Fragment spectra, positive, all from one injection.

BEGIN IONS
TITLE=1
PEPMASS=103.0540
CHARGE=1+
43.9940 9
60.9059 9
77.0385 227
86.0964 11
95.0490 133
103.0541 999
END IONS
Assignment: The ion is C8H7+. Retention time: 4.9 min. CE 50.
Assigned peaks: m/z 103.0541 C8H7+ (precursor); m/z 77.0385 C6H5+

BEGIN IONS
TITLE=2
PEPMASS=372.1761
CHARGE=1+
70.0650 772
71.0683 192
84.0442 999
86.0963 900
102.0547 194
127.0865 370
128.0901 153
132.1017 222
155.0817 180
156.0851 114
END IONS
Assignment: The ion is C16H26N3O7+. Retention time: 4.9 min. CE 50.
Assigned peaks: m/z 155.0817 C7H11N2O2+; m/z 132.1017 C6H14NO2+; m/z 127.0865 C6H11N2O+; m/z 102.0547 C4H8NO2+; m/z 86.0963 C5H12N+; m/z 84.0442 C4H6NO+; m/z 70.0650 C4H8N+

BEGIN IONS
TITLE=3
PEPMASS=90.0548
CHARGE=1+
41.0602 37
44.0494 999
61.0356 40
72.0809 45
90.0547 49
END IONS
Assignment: The ion is C3H8NO2+. May be an in-source fragment. Retention time: 4.9 min. CE 50.
Assigned peaks: m/z 90.0547 C3H8NO2+ (precursor); m/z 44.0494 C2H6N+

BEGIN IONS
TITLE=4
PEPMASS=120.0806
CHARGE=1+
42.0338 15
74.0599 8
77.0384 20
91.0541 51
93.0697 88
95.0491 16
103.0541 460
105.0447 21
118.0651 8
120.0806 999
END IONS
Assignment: The ion is C8H10N+. Retention time: 5.0 min. CE 50.
Assigned peaks: m/z 120.0806 C8H10N+ (precursor); m/z 103.0541 C8H7+; m/z 93.0697 C7H9+; m/z 91.0541 C7H7+; m/z 77.0384 C6H5+

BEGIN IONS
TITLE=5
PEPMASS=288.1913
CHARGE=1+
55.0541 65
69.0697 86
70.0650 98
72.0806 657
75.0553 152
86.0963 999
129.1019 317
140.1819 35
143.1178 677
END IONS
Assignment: Ion C13H26N3O4+, likely [M+H]+ of C13H25N3O4; structure open. Retention time: 5.0 min. CE 50.
Assigned peaks: m/z 143.1178 C7H15N2O+; m/z 129.1019 C6H13N2O+; m/z 86.0963 C5H12N+; m/z 75.0553 C2H7N2O+; m/z 72.0806 C4H10N+; m/z 70.0650 C4H8N+; m/z 69.0697 C5H9+; m/z 55.0541 C4H7+
Candidates for C13H25N3O4 [M+H]+, with the chance of each: 0.08 Gly-Val-Ile, CCC(C)C(NC(=O)C(NC(=O)CN)C(C)C)C(=O)O; 0.04 Gly-Ile-Val, CCC(C)C(NC(=O)CN)C(=O)NC(C(=O)O)C(C)C; 0.88 other

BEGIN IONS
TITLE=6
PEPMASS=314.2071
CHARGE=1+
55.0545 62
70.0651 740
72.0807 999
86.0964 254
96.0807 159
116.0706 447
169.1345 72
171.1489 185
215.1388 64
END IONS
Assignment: Ion C15H28N3O4+, likely [M+H]+ of C15H27N3O4; structure open. Retention time: 5.0 min. CE 50.
Assigned peaks: m/z 215.1388 C10H19N2O3+; m/z 171.1489 C9H19N2O+; m/z 116.0706 C5H10NO2+; m/z 96.0807 C6H10N+; m/z 86.0964 C5H12N+; m/z 72.0807 C4H10N+; m/z 70.0651 C4H8N+; m/z 55.0545 C4H7+
Candidates for C15H27N3O4 [M+H]+, with the chance of each: 0.45 Val-Val-Pro, CC(C)C(N)C(=O)NC(C(=O)N1CCCC1C(=O)O)C(C)C; 0.55 other

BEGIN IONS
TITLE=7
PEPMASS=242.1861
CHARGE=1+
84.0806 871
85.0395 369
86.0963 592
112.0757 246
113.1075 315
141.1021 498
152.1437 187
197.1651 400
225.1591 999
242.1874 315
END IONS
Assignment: Ion C12H24N3O2+, likely [M+H]+ of C12H23N3O2; structure open. Retention time: 5.0 min. CE 50.
Assigned peaks: m/z 242.1874 C12H24N3O2+ (precursor); m/z 225.1591 C12H21N2O2+; m/z 197.1651 C11H21N2O+; m/z 152.1437 C10H18N+; m/z 141.1021 C7H13N2O+; m/z 113.1075 C6H13N2+; m/z 112.0757 C6H10NO+; m/z 86.0963 C5H12N+; m/z 85.0395 C3H5N2O+; m/z 84.0806 C5H10N+
Candidates for C12H23N3O2 [M+H]+, with the chance of each: 0.34 3-(4-aminobutyl)-6-(2-methylpropyl)piperazine-2,5-dione, CC(C)CC1NC(=O)C(CCCCN)NC1=O; 0.12 3-(4-aminobutyl)-6-[(2S)-butan-2-yl]piperazine-2,5-dione, CCC(C)C1NC(=O)C(CCCCN)NC1=O (in silico); 0.54 other

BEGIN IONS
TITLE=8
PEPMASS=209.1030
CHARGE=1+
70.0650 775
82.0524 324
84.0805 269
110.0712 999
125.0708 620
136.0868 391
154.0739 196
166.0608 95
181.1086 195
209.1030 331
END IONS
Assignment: The ion is C9H13N4O2+. Retention time: 5.0 min. CE 50.
Assigned peaks: m/z 209.1030 C9H13N4O2+ (precursor); m/z 181.1086 C8H13N4O+; m/z 166.0608 C7H8N3O2+; m/z 154.0739 C7H10N2O2+•; m/z 136.0868 C7H10N3+; m/z 125.0708 C6H9N2O+; m/z 110.0712 C5H8N3+; m/z 84.0805 C5H10N+; m/z 70.0650 C4H8N+

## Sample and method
Organism or sample type: Escherichia coli
Acquired on: Thermo Orbitrap Exploris 240
Sample: material: culture supernatant; time: 4 h; strain: clinical isolate; treatment: untreated growth control
Dataset: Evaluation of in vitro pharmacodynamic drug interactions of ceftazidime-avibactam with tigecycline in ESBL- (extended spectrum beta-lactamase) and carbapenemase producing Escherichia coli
